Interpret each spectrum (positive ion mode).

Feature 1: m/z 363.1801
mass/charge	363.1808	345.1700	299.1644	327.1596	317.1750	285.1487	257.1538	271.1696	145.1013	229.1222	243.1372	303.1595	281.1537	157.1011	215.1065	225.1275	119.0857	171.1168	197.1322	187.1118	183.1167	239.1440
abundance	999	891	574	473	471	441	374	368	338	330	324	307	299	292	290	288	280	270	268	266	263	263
annotation	C20H27O6+ (precursor)	C20H25O5+	C19H23O3+	C20H23O4+	C19H25O4+	C18H21O3+	C17H21O2+	C18H23O2+	C11H13+	C15H17O2+	-	C18H23O4+	C19H21O2+	C12H13+	C14H15O2+	C16H17O+	C9H11+	C13H15+	C15H17+	C13H15O+	C14H15+	C17H19O+
Interpretation: Ion formula C20H27O6+; adduct and structure open. (p = 1.00). Eluted at 416 s.

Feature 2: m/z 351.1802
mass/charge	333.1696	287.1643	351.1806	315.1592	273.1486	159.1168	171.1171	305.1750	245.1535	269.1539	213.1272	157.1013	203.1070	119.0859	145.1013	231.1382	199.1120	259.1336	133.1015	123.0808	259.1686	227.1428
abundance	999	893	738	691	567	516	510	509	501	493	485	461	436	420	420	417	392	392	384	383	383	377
annotation	C19H25O5+	C18H23O3+	C19H27O6+ (precursor)	C19H23O4+	C17H21O3+	C12H15+	C13H15+	C18H25O4+	C16H21O2+	C18H21O2+	C15H17O+	C12H13+	C13H15O2+	C9H11+	C11H13+	C15H19O2+	C14H15O+	C16H19O3+	C10H13+	C8H11O+	-	-
Interpretation: Ion formula C19H27O6+; adduct and structure open. (p = 1.00). Eluted at 418 s.

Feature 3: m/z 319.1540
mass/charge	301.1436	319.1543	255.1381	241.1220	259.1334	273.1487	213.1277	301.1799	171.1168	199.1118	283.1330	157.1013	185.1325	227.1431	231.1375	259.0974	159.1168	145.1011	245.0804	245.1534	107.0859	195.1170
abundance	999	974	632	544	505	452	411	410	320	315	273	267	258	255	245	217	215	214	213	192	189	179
annotation	C18H21O4+	C18H23O5+ (precursor)	C17H19O2+	-	C16H19O3+	C17H21O3+	C15H17O+	-	C13H15+	C14H15O+	C18H19O3+	C12H13+	C14H17+	C16H19O+	-	C15H15O4+	C12H15+	C11H13+	-	-	C8H11+	C15H15+
Interpretation: Ion formula C18H23O5+; adduct and structure open. (p = 1.00). Eluted at 418 s.

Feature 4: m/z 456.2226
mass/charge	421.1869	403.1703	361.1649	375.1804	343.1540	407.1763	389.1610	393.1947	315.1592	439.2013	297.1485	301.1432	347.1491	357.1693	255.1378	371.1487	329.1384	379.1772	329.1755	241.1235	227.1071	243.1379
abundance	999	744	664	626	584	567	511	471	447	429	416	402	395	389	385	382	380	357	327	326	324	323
annotation	C22H29O8+	-	C20H25O6+	C21H27O6+	C20H23O5+	-	C21H25O7+	-	C19H23O4+	-	C19H21O3+	-	C19H23O6+	-	-	-	C19H21O5+	C20H27O7+	C20H25O4+	C16H17O2+	C15H15O2+	C16H19O2+
Interpretation: Likely formula C22H30O9 ([M+NH4]+, ion C22H34NO9+). (p = 0.94). Eluted at 419 s.

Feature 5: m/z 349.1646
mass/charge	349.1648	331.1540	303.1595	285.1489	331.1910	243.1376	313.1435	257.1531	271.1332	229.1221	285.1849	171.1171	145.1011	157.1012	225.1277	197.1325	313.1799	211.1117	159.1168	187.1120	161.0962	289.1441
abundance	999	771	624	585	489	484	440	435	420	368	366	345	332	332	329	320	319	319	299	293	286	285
annotation	C19H25O6+ (precursor)	C19H23O5+	C18H23O4+	C18H21O3+	-	-	C19H21O4+	-	C17H19O3+	-	-	C13H15+	C11H13+	C12H13+	C16H17O+	C15H17+	-	C15H15O+	C12H15+	C13H15O+	C11H13O+	C17H21O4+
Interpretation: Ion formula C19H25O6+; adduct and structure open. (p = 1.00). Eluted at 419 s.

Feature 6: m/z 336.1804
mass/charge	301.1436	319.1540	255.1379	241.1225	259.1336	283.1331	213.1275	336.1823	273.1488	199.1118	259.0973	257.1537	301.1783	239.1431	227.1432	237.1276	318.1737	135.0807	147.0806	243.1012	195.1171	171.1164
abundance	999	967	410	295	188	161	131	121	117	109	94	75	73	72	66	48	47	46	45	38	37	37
annotation	C18H21O4+	C18H23O5+	C17H19O2+	C16H17O2+	C16H19O3+	C18H19O3+	C15H17O+	C18H26NO5+ (precursor)	C17H21O3+	C14H15O+	C15H15O4+	C17H21O2+	-	C17H19O+	C16H19O+	C17H17O+	-	C9H11O+	C10H11O+	-	-	-
Interpretation: Likely formula C18H22O5 ([M+NH4]+, ion C18H26NO5+). (p = 0.99). Eluted at 420 s.

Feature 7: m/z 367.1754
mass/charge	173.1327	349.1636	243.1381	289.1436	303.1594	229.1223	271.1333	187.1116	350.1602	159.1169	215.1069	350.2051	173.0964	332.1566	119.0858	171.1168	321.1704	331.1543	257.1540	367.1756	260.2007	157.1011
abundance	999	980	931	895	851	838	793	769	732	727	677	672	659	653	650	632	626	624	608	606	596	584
annotation	C13H17+	-	C16H19O2+	C17H21O4+	C18H23O4+	C15H17O2+	C17H19O3+	C13H15O+	-	C12H15+	C14H15O2+	-	-	-	C9H11+	C13H15+	C18H25O5+	C19H23O5+	C17H21O2+	C19H27O7+ (precursor)	-	C12H13+
Interpretation: Ion formula C19H27O7+; adduct and structure open. (p = 1.00). Eluted at 422 s.

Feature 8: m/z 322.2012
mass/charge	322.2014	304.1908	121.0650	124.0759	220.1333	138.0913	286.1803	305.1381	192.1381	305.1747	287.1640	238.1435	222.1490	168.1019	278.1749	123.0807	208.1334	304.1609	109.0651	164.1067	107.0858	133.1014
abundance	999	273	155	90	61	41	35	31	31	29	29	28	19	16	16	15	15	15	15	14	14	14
annotation	C18H28NO4+ (precursor)	C18H26NO3+	C8H9O+	C7H10NO+	C13H18NO2+	C8H12NO+	C18H24NO2+	-	C12H18NO+	C18H25O4+	-	-	C13H20NO2+	C9H14NO2+	-	C8H11O+	C12H18NO2+	-	C7H9O+	C10H14NO+	C8H11+	C10H13+
Interpretation: Ion formula C18H28NO4+; adduct and structure open. (p = 1.00). Eluted at 424 s.

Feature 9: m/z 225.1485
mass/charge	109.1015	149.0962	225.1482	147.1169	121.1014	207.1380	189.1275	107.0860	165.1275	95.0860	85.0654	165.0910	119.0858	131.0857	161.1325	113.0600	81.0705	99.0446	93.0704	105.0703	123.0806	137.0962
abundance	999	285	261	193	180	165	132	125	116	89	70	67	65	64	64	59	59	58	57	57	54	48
annotation	C8H13+	C10H13O+	C13H21O3+ (precursor)	C11H15+	C9H13+	C13H19O2+	C13H17O+	C8H11+	C11H17O+	C7H11+	C5H9O+	C10H13O2+	C9H11+	C10H11+	C12H17+	C6H9O2+	C6H9+	C5H7O2+	C7H9+	C8H9+	C8H11O+	C9H13O+
Interpretation: Likely formula C13H20O3 ([M+H]+, ion C13H21O3+). (p = 0.90). Eluted at 424 s.

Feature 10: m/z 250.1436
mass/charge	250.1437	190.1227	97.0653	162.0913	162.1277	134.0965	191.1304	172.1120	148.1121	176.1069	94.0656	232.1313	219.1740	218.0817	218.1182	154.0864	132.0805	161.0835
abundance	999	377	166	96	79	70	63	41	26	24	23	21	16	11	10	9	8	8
annotation	C14H20NO3+ (precursor)	C12H16NO+	C6H9O+	C10H12NO+	C11H16N+	C9H12N+	C12H17NO+•	C12H14N+	C10H14N+	C11H14NO+	C6H8N+	-	-	-	-	-	-	-
Interpretation: Ion formula C14H20NO3+; adduct and structure open. (p = 1.00). Eluted at 425 s.

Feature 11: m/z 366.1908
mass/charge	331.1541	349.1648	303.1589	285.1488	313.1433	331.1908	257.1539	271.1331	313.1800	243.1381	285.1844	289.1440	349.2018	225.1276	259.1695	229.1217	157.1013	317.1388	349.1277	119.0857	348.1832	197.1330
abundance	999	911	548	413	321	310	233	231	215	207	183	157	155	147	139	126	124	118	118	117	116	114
annotation	C19H23O5+	C19H25O6+	-	C18H21O3+	-	-	C17H21O2+	C17H19O3+	-	C16H19O2+	-	C17H21O4+	-	C16H17O+	C17H23O2+	-	C12H13+	C18H21O5+	-	C9H11+	-	C15H17+
Interpretation: Likely formula C19H24O6 ([M+NH4]+, ion C19H28NO6+). (p = 0.98). Eluted at 429 s.

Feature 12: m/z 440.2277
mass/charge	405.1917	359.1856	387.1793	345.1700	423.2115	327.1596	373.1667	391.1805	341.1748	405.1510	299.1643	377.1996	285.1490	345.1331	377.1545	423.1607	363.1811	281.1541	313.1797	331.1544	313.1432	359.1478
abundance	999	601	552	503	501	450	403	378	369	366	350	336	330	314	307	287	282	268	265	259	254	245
annotation	C22H29O7+	C21H27O5+	-	C20H25O5+	-	C20H23O4+	C21H25O6+	-	C21H25O4+	-	C19H23O3+	-	-	-	-	-	C20H27O6+	C19H21O2+	-	C19H23O5+	-	-
Interpretation: Likely formula C22H30O8 ([M+NH4]+, ion C22H34NO8+). (p = 0.96). Eluted at 429 s.

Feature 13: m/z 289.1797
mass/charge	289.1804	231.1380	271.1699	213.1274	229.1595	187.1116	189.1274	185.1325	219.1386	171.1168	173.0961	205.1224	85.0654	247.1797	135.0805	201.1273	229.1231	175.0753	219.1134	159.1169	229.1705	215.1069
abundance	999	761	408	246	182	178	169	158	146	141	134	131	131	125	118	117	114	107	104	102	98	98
annotation	C18H25O3+ (precursor)	C15H19O2+	C18H23O2+	C15H17O+	C16H21O+	C13H15O+	C13H17O+	C14H17+	C14H19O2+	C13H15+	-	C13H17O2+	C5H9O+	-	C9H11O+	C14H17O+	C15H17O2+	C11H11O2+	-	C12H15+	-	C14H15O2+
Interpretation: Ion formula C18H25O3+; adduct and structure open. (p = 1.00). Eluted at 431 s.

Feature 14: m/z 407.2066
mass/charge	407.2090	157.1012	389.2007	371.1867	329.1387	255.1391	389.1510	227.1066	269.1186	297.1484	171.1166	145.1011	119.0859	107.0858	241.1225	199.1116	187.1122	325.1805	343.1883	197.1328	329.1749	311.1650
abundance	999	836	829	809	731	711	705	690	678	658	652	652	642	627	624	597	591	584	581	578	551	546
annotation	C22H31O7+ (precursor)	C12H13+	-	C22H27O5+	C19H21O5+	C17H19O2+	-	C15H15O2+	-	-	C13H15+	C11H13+	C9H11+	C8H11+	C16H17O2+	C14H15O+	C13H15O+	C21H25O3+	-	C15H17+	C20H25O4+	C20H23O3+
Interpretation: Likely formula C22H30O7 ([M+H]+, ion C22H31O7+). (p = 0.90). Eluted at 438 s.

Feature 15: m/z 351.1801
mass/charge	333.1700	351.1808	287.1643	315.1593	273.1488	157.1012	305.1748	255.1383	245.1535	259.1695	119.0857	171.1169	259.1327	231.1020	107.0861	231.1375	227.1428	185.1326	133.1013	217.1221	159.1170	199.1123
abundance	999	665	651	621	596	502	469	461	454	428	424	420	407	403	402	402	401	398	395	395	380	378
annotation	C19H25O5+	C19H27O6+ (precursor)	C18H23O3+	C19H23O4+	C17H21O3+	C12H13+	C18H25O4+	C17H19O2+	C16H21O2+	C17H23O2+	C9H11+	C13H15+	-	C14H15O3+	C8H11+	-	-	C14H17+	C10H13+	C14H17O2+	C12H15+	C14H15O+
Interpretation: Ion formula C19H27O6+; adduct and structure open. (p = 1.00). Eluted at 438 s.

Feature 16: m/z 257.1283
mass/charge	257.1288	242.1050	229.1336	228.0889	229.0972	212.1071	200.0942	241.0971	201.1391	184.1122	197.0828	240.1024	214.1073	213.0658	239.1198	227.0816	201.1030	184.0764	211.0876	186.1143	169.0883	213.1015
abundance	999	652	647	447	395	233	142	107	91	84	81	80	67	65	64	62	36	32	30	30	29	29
annotation	C15H17N2O2+ (precursor)	C14H14N2O2+•	C14H17N2O+	-	C13H13N2O2+	C14H14NO+	C12H12N2O+•	C14H13N2O2+	C13H17N2+	C13H14N+	-	C15H14NO2+	-	C12H9N2O2+	-	C13H11N2O2+	C12H13N2O+	C12H10NO+	C13H11N2O+	-	-	-
Interpretation: Ion formula C15H17N2O2+; adduct and structure open. (p = 1.00). Eluted at 440 s.

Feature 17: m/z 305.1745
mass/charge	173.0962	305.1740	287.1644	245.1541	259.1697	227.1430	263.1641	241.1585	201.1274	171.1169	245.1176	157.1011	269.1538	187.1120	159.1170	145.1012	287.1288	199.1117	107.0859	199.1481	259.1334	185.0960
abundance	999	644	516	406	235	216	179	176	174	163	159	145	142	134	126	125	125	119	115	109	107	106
annotation	-	C18H25O4+ (precursor)	C18H23O3+	C16H21O2+	C17H23O2+	C16H19O+	C16H23O3+	-	C14H17O+	C13H15+	C15H17O3+	C12H13+	C18H21O2+	C13H15O+	C12H15+	C11H13+	-	C14H15O+	C8H11+	C15H19+	C16H19O3+	C13H13O+
Interpretation: Ion formula C18H25O4+; adduct and structure open. (p = 1.00). Eluted at 440 s.

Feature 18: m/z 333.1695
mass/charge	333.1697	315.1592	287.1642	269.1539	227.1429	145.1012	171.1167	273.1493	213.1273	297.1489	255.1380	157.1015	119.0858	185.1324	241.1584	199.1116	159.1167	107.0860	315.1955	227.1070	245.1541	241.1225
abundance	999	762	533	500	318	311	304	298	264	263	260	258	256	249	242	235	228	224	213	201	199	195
annotation	C19H25O5+ (precursor)	C19H23O4+	C18H23O3+	C18H21O2+	C16H19O+	C11H13+	C13H15+	C17H21O3+	C15H17O+	C19H21O3+	C17H19O2+	C12H13+	C9H11+	C14H17+	-	C14H15O+	C12H15+	C8H11+	-	C15H15O2+	C16H21O2+	C16H17O2+
Interpretation: Ion formula C19H25O5+; adduct and structure open. (p = 1.00). Eluted at 441 s.

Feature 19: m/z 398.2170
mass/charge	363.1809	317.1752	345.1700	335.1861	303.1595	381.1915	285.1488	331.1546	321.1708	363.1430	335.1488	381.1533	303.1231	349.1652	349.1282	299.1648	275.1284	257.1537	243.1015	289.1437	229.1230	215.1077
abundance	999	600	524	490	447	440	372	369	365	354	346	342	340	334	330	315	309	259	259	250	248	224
annotation	C20H27O6+	C19H25O4+	C20H25O5+	C19H27O5+	C18H23O4+	C20H29O7+	C18H21O3+	C19H23O5+	C18H25O5+	-	-	-	C17H19O5+	C19H25O6+	-	C19H23O3+	-	C17H21O2+	-	C17H21O4+	-	C14H15O2+
Interpretation: Likely formula C20H28O7 ([M+NH4]+, ion C20H32NO7+). (p = 0.96). Eluted at 442 s.

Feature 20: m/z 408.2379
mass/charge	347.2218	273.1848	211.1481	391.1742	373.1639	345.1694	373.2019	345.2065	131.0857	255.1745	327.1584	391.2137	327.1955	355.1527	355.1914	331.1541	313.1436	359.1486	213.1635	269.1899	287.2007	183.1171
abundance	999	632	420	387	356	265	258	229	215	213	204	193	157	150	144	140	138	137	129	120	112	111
annotation	C21H31O4+	C18H25O2+	C16H19+	-	-	-	C22H29O5+	C21H29O4+	C10H11+	C18H23O+	-	C22H31O6+	C21H27O3+	-	C22H27O4+	C19H23O5+	C19H21O4+	-	C16H21+	C19H25O+	C19H27O2+	C14H15+
Interpretation: Likely formula C22H30O6 ([M+NH4]+, ion C22H34NO6+). (p = 0.97). Eluted at 443 s.

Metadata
Source given for the study: environmental samples
MS platform: Q Exactive
Study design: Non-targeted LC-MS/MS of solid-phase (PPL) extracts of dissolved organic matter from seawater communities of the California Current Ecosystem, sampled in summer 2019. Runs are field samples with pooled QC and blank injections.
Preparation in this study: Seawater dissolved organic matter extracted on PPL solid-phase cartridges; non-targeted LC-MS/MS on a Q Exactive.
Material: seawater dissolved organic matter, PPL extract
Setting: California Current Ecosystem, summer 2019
Extract: PPL solid-phase extraction
Project: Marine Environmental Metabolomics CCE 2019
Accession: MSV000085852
